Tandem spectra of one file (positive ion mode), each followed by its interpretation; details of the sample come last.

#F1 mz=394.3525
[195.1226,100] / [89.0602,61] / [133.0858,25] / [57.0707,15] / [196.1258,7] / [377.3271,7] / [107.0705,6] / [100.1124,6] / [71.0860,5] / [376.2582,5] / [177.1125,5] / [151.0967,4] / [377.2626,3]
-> C21H48NO5+; most likely C21H44O5 as [M+NH4]+. No structure assigned. Class: Organooxygen compounds. Estimated probability 0.97. Retention 12.7 min.
Ranked candidates for C21H44O5 [M+NH4]+: 2-[2-[2-(2-tridecoxyethoxy)ethoxy]ethoxy]ethanol, CCCCCCCCCCCCCOCCOCCOCCOCCO (30%) | 2-[2-[2-[2-(11-methyldodecoxy)ethoxy]ethoxy]ethoxy]ethanol, CC(C)CCCCCCCCCCOCCOCCOCCOCCO (5%) | none of these (65%)
Peak assignments: m/z 57.0707 C4H9+ | m/z 71.0860 C5H11+ | m/z 107.0705 C4H11O3+ | m/z 151.0967 C6H15O4+ | m/z 195.1226 C8H19O5+ | m/z 377.3271 C21H45O5+ (loss of NH3)

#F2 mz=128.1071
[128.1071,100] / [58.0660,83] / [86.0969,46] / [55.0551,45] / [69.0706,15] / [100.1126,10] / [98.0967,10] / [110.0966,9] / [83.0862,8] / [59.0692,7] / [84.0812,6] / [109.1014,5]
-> The ion is C7H14NO+. Estimated probability 1.00. Retention 12.6 min.
Peak assignments: m/z 55.0551 C4H7+ (loss of C3H7NO) | m/z 58.0660 C3H8N+ (loss of C4H6O) | m/z 69.0706 C5H9+ (loss of C2H5NO) | m/z 83.0862 C6H11+ (loss of CH3NO) | m/z 84.0812 C5H10N+ (loss of C2H4O) | m/z 86.0969 C5H12N+ (loss of C2H2O) | m/z 98.0967 C6H12N+ (loss of CH2O) | m/z 100.1126 C6H14N+ (loss of CO) | m/z 110.0966 C7H12N+ (loss of H2O) | m/z 128.1071 C7H14NO+ precursor

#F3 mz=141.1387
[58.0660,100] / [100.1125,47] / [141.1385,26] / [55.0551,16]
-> The ion is C8H17N2+. Estimated probability 0.98. Retention 12.8 min.
Peak assignments: m/z 55.0551 C4H7+ (loss of C4H10N2) | m/z 58.0660 C3H8N+ (loss of C5H9N) | m/z 100.1125 C6H14N+ (loss of C2H3N) | m/z 141.1385 C8H17N2+ precursor

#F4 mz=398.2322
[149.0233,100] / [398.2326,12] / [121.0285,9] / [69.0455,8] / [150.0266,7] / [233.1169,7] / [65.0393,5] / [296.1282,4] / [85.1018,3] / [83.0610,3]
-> [M+H]+ of Diethylamino hydroxybenzoyl hexyl benzoate (C24H31NO4); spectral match. CCCCCCOC(=O)c1ccccc1C(=O)c1ccc(N(CC)CC)cc1O. (Benzene and substituted derivatives). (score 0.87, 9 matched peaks). Retention 12.5 min.
Peak assignments: m/z 65.0393 C5H5+ | m/z 85.1018 C6H13+ | m/z 121.0285 C7H5O2+ | m/z 149.0233 C8H5O3+ | m/z 233.1169 C14H17O3+ | m/z 296.1282 C18H18NO3+ | m/z 398.2326 C24H32NO4+ precursor

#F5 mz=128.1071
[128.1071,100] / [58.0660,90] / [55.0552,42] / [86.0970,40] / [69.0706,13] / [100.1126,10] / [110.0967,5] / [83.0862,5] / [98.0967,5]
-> The ion is C7H14NO+. Estimated probability 0.98. Retention 13.1 min.
Peak assignments: m/z 55.0552 C4H7+ (loss of C3H7NO) | m/z 58.0660 C3H8N+ (loss of C4H6O) | m/z 69.0706 C5H9+ (loss of C2H5NO) | m/z 83.0862 C6H11+ (loss of CH3NO) | m/z 86.0970 C5H12N+ (loss of C2H2O) | m/z 98.0967 C6H12N+ (loss of CH2O) | m/z 100.1126 C6H14N+ (loss of CO) | m/z 110.0967 C7H12N+ (loss of H2O) | m/z 128.1071 C7H14NO+ precursor

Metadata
Species named by the depositors: Water
Preparation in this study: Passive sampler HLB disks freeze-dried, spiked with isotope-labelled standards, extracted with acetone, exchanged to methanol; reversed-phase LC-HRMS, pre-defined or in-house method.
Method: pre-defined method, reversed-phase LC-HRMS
Material: drinking water passive sampler extract
MassIVE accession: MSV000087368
